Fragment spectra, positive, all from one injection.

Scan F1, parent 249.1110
159.079   100 C11H11O+ (loss of C3H6O3)
203.070   92 C12H11O3+ (loss of C2H6O)
157.063   86 C11H9O+ (loss of C3H8O3)
129.070   83 C10H9+
204.077   81 C12H12O3+•
170.072   78 C12H10O+•
187.074   78 C12H11O2+ (loss of C2H6O2)
144.057   77 C10H8O+•
131.084   74 C10H11+
249.111   72 C14H17O4+ (precursor)
141.069   68 C11H9+
128.061   60 C10H8+•
115.053   48 C9H7+
216.079   39
Interpretation: The ion is C14H17O4+. Observed at 3.4 min.

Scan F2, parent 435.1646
181.048   100 C9H9O4+
167.069   33 C9H11O3+
233.079   22 C13H13O4+
182.052   11
201.053   7 C12H9O3+
187.075   7 C12H11O2+
107.048   7 C7H7O+
153.053   5 C8H9O3+
145.064   4 C10H9O+
205.086   4
234.084   4
173.059   4
417.154   4
218.058   4
Interpretation: Ion C22H27O9+, likely [M+H]+ of C22H26O9; structure open. Observed at 3.9 min.
Chance of each structure for C22H26O9 [M+H]+: Ciwujiatone, COc1cc(C(=O)C2COC(c3cc(OC)c(O)c(OC)c3)C2CO)cc(OC)c1O 45% | COc1cc(C2OCC3C2COC3(O)c2cc(OC)c(O)c(OC)c2)cc(OC)c1O (in silico) 3% | none of these 52%

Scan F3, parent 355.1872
337.176   100 C20H26NaO3+ (loss of H2O)
355.187   62 C20H28NaO4+ (precursor)
338.182   14
353.225   12
353.173   10
297.184   7 C20H25O2+ (loss of H3NaO2)
135.078   7 C7H12NaO+
123.081   5
145.102   5
159.115   5 C12H15+
109.101   4 C8H13+
131.083   4
223.144   4
161.097   4
Interpretation: Ion C20H28NaO4+, likely [M+Na]+ of C20H28O4; structure open. Observed at 4.9 min.

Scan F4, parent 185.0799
127.038   100 C6H7O3+ (loss of C3H6O)
125.059   82 C7H9O2+ (loss of C2H4O2)
139.038   77 C7H7O3+ (loss of C2H6O)
155.033   72 C7H7O4+ (loss of C2H6)
110.036   47 C6H6O2+•
154.061   43 C8H10O3+•
111.043   32 C6H7O2+ (loss of C3H6O2)
95.012   31 C5H3O2+ (loss of C4H10O2)
153.054   26 C8H9O3+ (loss of CH4O)
170.056   23 C8H10O4+•
112.015   13 C5H4O3+•
99.044   10 C5H7O2+ (loss of C4H6O2)
140.045   10
109.029   8
Interpretation: Ion C9H13O4+, likely [M+H]+ of C9H12O4; structure open. Observed at 3.1 min.
Chance of each structure for C9H12O4 [M+H]+: 3,4,5-Trimethoxyphenol, COc1cc(O)cc(OC)c1OC 37% | 2,4,5-trimethoxyphenol, COc1cc(OC)c(OC)cc1O 6% | 2,3,5-trimethoxyphenol, COc1cc(O)c(OC)c(OC)c1 6% | none of these 51%

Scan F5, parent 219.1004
174.067   100 C11H10O2+•
141.069   73 C11H9+ (loss of C2H6O3)
129.069   67 C10H9+ (loss of C3H6O3)
158.072   61 C11H10O+•
201.090   41 C13H13O2+ (loss of H2O)
189.090   40 C12H13O2+ (loss of CH2O)
128.062   36 C10H8+•
115.053   32 C9H7+
131.084   30 C10H11+ (loss of C3H4O3)
173.059   29 C11H9O2+ (loss of C2H6O)
131.048   28 C9H7O+ (loss of C4H8O2)
186.067   27 C12H10O2+•
157.064   27 C11H9O+ (loss of C2H6O2)
145.064   26 C10H9O+ (loss of C3H6O2)
Interpretation: The ion is C13H15O3+. Observed at 3.6 min.

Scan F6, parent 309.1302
234.086   100 C11H15NaO4+•
309.129   45 C14H22NaO6+ (precursor)
219.062   15 C10H12NaO4+ (loss of C4H10O2)
235.089   13
189.053   5
252.095   4
211.074   4
307.152   3
278.114   3
121.029   3
197.046   3
220.063   2
307.116   2
279.119   2
Interpretation: Ion C14H22NaO6+, likely [M+Na]+ of C14H22O6; structure open. Observed at 3.2 min.
Chance of each structure for C14H22O6 [M+Na]+: COc1cc(CCCO)cc(OC)c1OC(CO)CO 48% | none of these 52%

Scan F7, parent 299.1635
107.049   100 C7H7O+
297.166   18
131.085   17 C10H11+
145.100   14
137.058   12 C8H9O2+
105.070   11 C8H9+
211.065   10
95.086   10 C7H11+
131.047   10
145.063   9 C10H9O+
133.063   9
279.155   9
107.087   8
149.058   8 C9H9O2+
Interpretation: The ion is C19H23O3+. Observed at 4.1 min.

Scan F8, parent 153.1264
109.100   100 C8H13+ (loss of C2H4O)
91.054   24 C7H7+ (loss of C3H10O)
81.071   20
67.054   13 C5H7+ (loss of C5H10O)
107.087   12
105.069   12 C8H9+ (loss of C2H8O)
79.055   11
77.038   8 C6H5+ (loss of C4H12O)
95.047   6
94.076   5
138.067   5
111.073   4
Interpretation: The ion is C10H17O+. Observed at 4.0 min.
Chance of each structure for C10H16O [M+H]+: alpha-Campholenal, CC1=CCC(CC=O)C1(C)C 14% | 2-(3-propan-2-ylcyclopent-3-en-1-yl)acetaldehyde, CC(C)C1=CCC(CC=O)C1 4% | none of these 82%

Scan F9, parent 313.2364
109.100   100 C8H13+
155.105   71 C9H15O2+
107.085   44 C8H11+
93.069   37 C7H9+
95.085   33 C7H11+
105.070   32 C8H9+
81.071   30
119.085   29 C9H11+
173.117   27 C9H17O3+
125.095   23 C8H13O+
79.054   22 C6H7+
151.111   22 C10H15O+
97.101   22 C7H13+
121.100   21
Interpretation: The ion is C18H33O4+. Observed at 4.8 min.

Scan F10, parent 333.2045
107.049   100 C7H7O+
315.193   77 C20H27O3+ (loss of H2O)
333.205   73 C20H29O4+ (precursor)
269.191   61
287.198   53 C19H27O2+ (loss of CH2O2)
251.178   43 C19H23+ (loss of CH6O4)
227.141   41 C16H19O+
215.143   36 C15H19O+
161.095   36 C11H13O+
133.063   35
199.146   34
145.100   32
213.127   31 C15H17O+
131.083   30
Interpretation: The ion is C20H29O4+. Observed at 4.3 min.
Chance of each structure for C20H28O4 [M+H]+: CC(C)(O)c1ccc2c(c1)C(O)CC1C(C)(C(=O)O)CCCC21C 10% | none of these 90%

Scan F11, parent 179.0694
91.054   100 C7H7+ (loss of C3H4O3)
119.048   57 C8H7O+ (loss of C2H4O2)
146.035   44 C9H6O2+•
136.050   36
118.040   32 C8H6O+•
147.041   30
107.048   27 C7H7O+ (loss of C3H4O2)
133.064   16 C9H9O+ (loss of CH2O2)
79.054   14 C6H7+
161.060   13 C10H9O2+ (loss of H2O)
135.043   11 C8H7O2+ (loss of C2H4O)
65.039   9 C5H5+
105.070   8 C8H9+ (loss of C2H2O3)
80.062   7
Interpretation: Ion C10H11O3+, likely [M+H]+ of C10H10O3; structure open. Observed at 3.6 min.
Chance of each structure for C10H10O3 [M+H]+: Coniferyl aldehyde, COc1cc(C=CC=O)ccc1O 15% | 3-(3-hydroxy-4-methoxyphenyl)prop-2-enal, COc1ccc(C=CC=O)cc1O 14% | 3-(2-hydroxy-3-methoxyphenyl)prop-2-enal, COc1cccc(C=CC=O)c1O 5% | 3-(3-hydroxy-2-methoxyphenyl)prop-2-enal, COc1c(O)cccc1C=CC=O 4% | none of these 62%

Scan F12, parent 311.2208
107.085   100 C8H11+
105.069   78 C8H9+
133.101   76
145.100   67
119.085   65 C9H11+
147.117   62 C11H15+
93.071   60
95.085   58 C7H11+
121.100   58
91.054   56 C7H7+
135.116   51 C10H15+
131.085   47 C10H11+
79.054   43 C6H7+
109.101   40 C8H13+
Interpretation: Ion C18H31O4+, likely [M+H]+ of C18H30O4; structure open. Observed at 4.4 min.

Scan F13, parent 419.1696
217.085   100 C13H13O3+
231.100   76 C14H15O3+
219.101   70 C13H15O3+
183.064   42 C9H11O4+
218.092   40 C13H14O3+•
187.074   26 C12H11O2+
159.080   22 C11H11O+
216.077   19 C13H12O3+•
401.159   19
202.062   18 C12H10O3+•
123.044   16 C7H7O2+
167.071   15
203.069   15 C12H11O3+
232.105   14
Interpretation: Ion C22H27O8+, likely [M+H]+ of C22H26O8; structure open. Observed at 4.0 min.
Chance of each structure for C22H26O8 [M+H]+: syringaresinol, COc1cc(C2OCC3C(c4cc(OC)c(O)c(OC)c4)OCC23)cc(OC)c1O 30% | COc1cc2c(c(OC)c1O)C1c3c(cc(OC)c(O)c3OC)OCC(C2)C1CO 8% | COc1cc2c(c(OC)c1O)OCC1Cc3cc(OC)c(O)c(OC)c3C2C1CO 4% | none of these 58%

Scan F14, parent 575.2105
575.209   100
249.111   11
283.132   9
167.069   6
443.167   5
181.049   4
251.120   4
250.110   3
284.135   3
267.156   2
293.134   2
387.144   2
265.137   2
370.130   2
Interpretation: No annotation. Observed at 3.5 min.

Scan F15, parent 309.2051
156.076   100
156.011   41
107.086   30
119.085   29 C9H11+
95.086   29 C7H11+
108.044   28
133.101   24
93.069   23 C7H9+
81.071   22
307.189   20
105.069   18 C8H9+
131.085   18 C10H11+
135.080   17 C9H11O+
91.054   17 C7H7+
Interpretation: The ion is C18H29O4+. Observed at 4.0 min.

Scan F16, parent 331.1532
137.059   100 C8H9O2+
151.074   61 C9H11O2+
227.105   56 C15H15O2+
195.080   43 C14H11O+
253.085   36 C16H13O3+ (loss of C3H10O2)
253.120   35
225.089   31 C15H13O2+
255.099   30 C16H15O3+ (loss of C3H8O2)
167.084   25 C13H11+
221.094   24 C16H13O+
163.074   23 C10H11O2+
193.064   21
157.064   21 C11H9O+
221.059   20
Interpretation: The ion is C19H23O5+. Observed at 4.0 min.

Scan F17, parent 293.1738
229.158   100 C16H21O+ (loss of CH2O2 + H2O)
247.168   78 C16H23O2+ (loss of CH2O2)
171.116   62 C13H15+
201.163   49 C15H21+ (loss of C2H4O4)
159.116   43 C12H15+
145.100   41
173.095   39 C12H13O+
211.147   38 C16H19+ (loss of CH6O4)
95.085   28 C7H11+
187.147   28 C14H19+
119.085   25 C9H11+
109.101   25 C8H13+
133.100   25
131.085   25 C10H11+
Interpretation: Ion C17H25O4+, likely [M+H]+ of C17H24O4; structure open. Observed at 4.4 min.
Chance of each structure for C17H24O4 [M+H]+: Aquilarabietic acid K, CC1(C(=O)O)CCCC2(C)C3CCC(=O)CC3C(=O)CC12 37% | CC1(C(=O)O)CCCC2(C)C3CCC(=O)C(O)=C3CCC12 6% | CC1(C(=O)O)CCCC2(C)C1CCC13OC1C(=O)CCC23 4% | none of these 53%

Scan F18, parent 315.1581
211.075   100 C14H11O2+
237.089   68 C16H13O2+ (loss of C3H10O2)
225.091   66 C15H13O2+ (loss of C4H10O2)
249.090   58 C17H13O2+ (loss of C2H10O2)
259.112   50
137.059   48 C8H9O2+
277.120   44
219.081   35
231.118   35
231.080   34 C17H11O+ (loss of C2H12O3)
221.097   33
249.123   32
223.073   31
236.081   30
Interpretation: The ion is C19H23O4+. Observed at 3.5 min.

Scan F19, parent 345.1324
211.074   100 C14H11O2+
225.090   40 C15H13O2+
263.104   14 C18H15O2+ (loss of CH6O4)
245.094   12 C18H13O+
212.077   11
183.080   9 C13H11O+
273.090   9 C19H13O2+ (loss of H8O4)
249.090   6 C17H13O2+ (loss of C2H8O4)
207.079   6 C15H11O+
291.101   6 C19H15O3+ (loss of 3 H2O)
235.074   5 C16H11O2+
223.073   4
226.091   4
197.094   4
Interpretation: Ion C19H21O6+, likely [M+H]+ of C19H20O6; structure open. Observed at 3.3 min.
Chance of each structure for C19H20O6 [M+H]+: carpinontriol B, O=C1CCc2ccc(O)c(c2)-c2cc(ccc2O)CC(O)C(O)C1O 13% | Carpinontriol A, O=C1CC(O)C(O)Cc2ccc(O)c(c2)-c2cc(ccc2O)CC1O 11% | O=C1CC(O)Cc2ccc(O)c(c2)-c2cc(ccc2O)CC(O)C1O 4% | none of these 72%

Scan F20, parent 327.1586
137.059   100 C8H9O2+
325.197   91
163.074   26 C10H11O2+
131.049   24 C9H7O+
151.075   20 C9H11O2+
133.064   19 C9H9O+
95.085   16 C7H11+
105.069   16 C8H9+
107.085   15 C8H11+
145.099   14
159.117   12 C12H15+
121.102   12
131.087   11
93.069   11 C7H9+
Interpretation: The ion is C20H23O4+. Observed at 3.9 min.
Chance of each structure for C20H26O6 [M+H-2H2O]+: Secoisolariciresinol, COc1cc(CC(CO)C(CO)Cc2ccc(O)c(OC)c2)ccc1O 28% | none of these 72%

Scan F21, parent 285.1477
211.074   100 C14H11O2+ (loss of C4H10O)
213.090   96 C14H13O2+ (loss of C4H8O)
107.049   64 C7H7O+
195.080   22 C14H11O+ (loss of C4H10O2)
225.090   20 C15H13O2+ (loss of C3H8O)
212.079   16
267.137   16 C18H19O2+ (loss of H2O)
234.102   13 C17H14O+•
239.106   12 C16H15O2+ (loss of C2H6O)
214.093   10
165.068   9 C13H9+
221.094   9 C16H13O+ (loss of C2H8O2)
224.082   9
207.080   8 C15H11O+ (loss of C3H10O2)
Interpretation: The ion is C18H21O3+. Observed at 4.2 min.

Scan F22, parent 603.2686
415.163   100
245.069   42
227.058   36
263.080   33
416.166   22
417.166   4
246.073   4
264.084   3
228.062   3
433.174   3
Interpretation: No confident match or formula. Observed at 3.7 min.

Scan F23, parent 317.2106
149.095   100 C10H13O+
163.111   93 C11H15O+
121.100   80
147.116   80 C11H15+
253.194   79 C19H25+ (loss of CH2O2 + H2O)
107.048   78 C7H7O+
317.209   77 C20H29O3+ (precursor)
131.085   72 C10H11+
239.106   69
145.100   64
211.074   62
105.069   62 C8H9+
197.132   58 C15H17+
271.205   54
Interpretation: The ion is C20H29O3+. Observed at 4.2 min.

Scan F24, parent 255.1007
213.090   100 C14H13O2+ (loss of C2H2O)
195.080   25 C14H11O+ (loss of C2H4O2)
185.095   14 C13H13O+ (loss of C3H2O2)
214.093   13
237.090   9 C16H13O2+ (loss of H2O)
167.085   8 C13H11+ (loss of C3H4O3)
170.071   6
209.097   5
255.101   5 C16H15O3+ (precursor)
142.077   5
196.083   5
161.058   4
129.069   4
154.076   4
Interpretation: The ion is C16H15O3+. Observed at 4.5 min.

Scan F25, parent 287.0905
167.033   100 C8H7O4+
147.043   31 C9H7O2+
143.083   11
287.089   10 C16H15O5+ (precursor)
181.121   9
119.048   9 C8H7O+
119.081   8
157.100   7 C12H13+
81.034   7 C5H5O+
121.100   7
133.099   7
145.100   7
227.067   6
105.069   6 C8H9+
Interpretation: Ion C16H15O5+, likely [M+H]+ of C16H14O5; structure open. Observed at 3.8 min.
Chance of each structure for C16H14O5 [M+H]+: Sakuranetin, COc1cc(O)c2c(c1)OC(c1ccc(O)cc1)CC2=O 28% | Poriol, Cc1c(O)cc2c(c1O)C(=O)CC(c1ccc(O)cc1)O2 11% | none of these 61%

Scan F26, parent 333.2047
267.174   100 C19H23O+ (loss of CH6O3)
211.112   67
147.079   32 C10H11O+
333.203   30 C20H29O4+ (precursor)
269.189   30 C19H25O+ (loss of CH2O2 + H2O)
133.100   25
197.133   24
137.059   22 C8H9O2+
171.116   22 C13H15+
173.095   22 C12H13O+
161.095   22 C11H13O+
167.069   22 C9H11O3+
95.085   21 C7H11+
145.101   20
Interpretation: Ion C20H29O4+, likely [M+H]+ of C20H28O4; structure open. Observed at 4.7 min.

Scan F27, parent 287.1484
167.069   100 C9H11O3+
107.048   28 C7H7O+
163.074   23
135.079   16 C9H11O+
195.100   13 C11H15O3+ (loss of C3H8O3)
199.064   12
168.074   10
217.074   9
105.068   7 C8H9+
180.078   6
181.052   5
133.062   4
103.053   4 C8H7+
235.085   4
Interpretation: Ion C14H23O6+, likely [M+H]+ of C14H22O6; structure open. Another ion of the same compound would help confirm this. Observed at 3.2 min.

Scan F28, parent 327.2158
123.080   100 C8H11O+
161.095   60 C11H13O+
149.095   59 C10H13O+
81.069   53 C6H9+
95.086   52 C7H11+
107.085   46 C8H11+
121.100   45
105.069   43 C8H9+
131.085   43 C10H11+
151.075   42 C9H11O2+
141.126   40 C9H17O+
145.101   37
133.100   33
93.070   32 C7H9+
Interpretation: Ion C18H31O5+, likely [M+H]+ of C18H30O5; structure open. Observed at 4.5 min.

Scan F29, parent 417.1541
167.069   100 C9H11O3+
181.049   24 C9H9O4+
173.059   21 C11H9O2+
168.073   12
205.085   5 C12H13O3+
233.080   5 C13H13O4+
417.153   5 C22H25O8+ (precursor)
145.064   4 C10H9O+
387.143   4
123.043   3
182.053   3
Interpretation: The ion is C22H25O8+. Observed at 3.9 min.
Chance of each structure for C22H26O9 [M+H-H2O]+: Ciwujiatone, COc1cc(C(=O)C2COC(c3cc(OC)c(O)c(OC)c3)C2CO)cc(OC)c1O 34% | none of these 66%

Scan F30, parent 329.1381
237.090   100 C16H13O2+ (loss of C3H8O3)
211.074   93 C14H11O2+
219.080   30 C16H11O+
199.074   24 C13H11O2+
241.085   23 C15H13O3+ (loss of C4H8O2)
275.106   19 C19H15O2+ (loss of 3 H2O)
140.067   18
209.095   14 C15H13O+
238.093   14
223.074   13 C15H11O2+
183.079   13 C13H11O+
212.079   13
245.096   12
249.090   12 C17H13O2+ (loss of C2H8O3)
Interpretation: Ion C19H21O5+, likely [M+H]+ of C19H20O5; structure open. Observed at 3.6 min.
Chance of each structure for C19H20O5 [M+H]+: O=C1CCc2ccc(O)c(c2)-c2cc(ccc2O)CC(O)C(O)C1 12% | Casuarinondiol, O=C1CCC(O)Cc2ccc(O)c(c2)-c2cc(ccc2O)CC1O 8% | O=C1CCc2ccc(O)c(c2)-c2cc(ccc2O)CC(O)CC1O 6% | none of these 74%

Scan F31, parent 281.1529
107.049   100 C7H7O+
133.065   74 C9H9O+
147.079   33 C10H11O+
187.111   16 C13H15O+ (loss of C6H6O)
145.064   13 C10H9O+
161.094   13 C11H13O+
105.069   11 C8H9+
279.158   8
121.066   7
159.079   7 C11H11O+
108.052   7
148.083   6
119.086   6 C9H11+
146.071   5
Interpretation: The ion is C19H21O2+. Observed at 4.1 min.

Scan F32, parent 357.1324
137.059   100 C8H9O2+
307.096   87
261.089   68 C18H13O2+ (loss of C2H8O4)
219.079   63 C16H11O+
247.074   62 C17H11O2+
277.084   53 C18H13O3+ (loss of C2H8O3)
289.085   50 C19H13O3+ (loss of CH8O3)
264.076   47 C17H12O3+•
165.053   44 C9H9O3+
279.100   44 C18H15O3+ (loss of C2H6O3)
275.070   42 C18H11O3+ (loss of C2H10O3)
161.059   35 C10H9O2+
249.090   33 C17H13O2+
278.094   31
Interpretation: The ion is C20H21O6+. Observed at 4.3 min.

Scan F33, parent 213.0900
165.069   100 C13H9+ (loss of CH4O2)
107.048   100 C7H7O+
152.061   99 C12H8+•
135.043   53 C8H7O2+ (loss of C6H6)
167.084   49 C13H11+ (loss of CH2O2)
166.076   45 C13H10+•
177.069   37 C14H9+ (loss of 2 H2O)
91.054   29 C7H7+
176.061   28 C14H8+•
103.053   25 C8H7+
194.072   16 C14H10O+•
128.061   16 C10H8+•
213.090   14 C14H13O2+ (precursor)
153.066   14
Interpretation: The ion is C14H13O2+. Observed at 4.9 min.

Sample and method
Species: Mus musculus
Acquired on: maXis
Preparation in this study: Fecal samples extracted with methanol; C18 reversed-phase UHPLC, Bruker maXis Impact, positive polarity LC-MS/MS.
This injection: extract: methanol; method: C18 RP-UHPLC, positive mode, maXis Impact; material: feces
Data set: SEED Mouse Fecal
Keywords: mouse, fecal, SEED
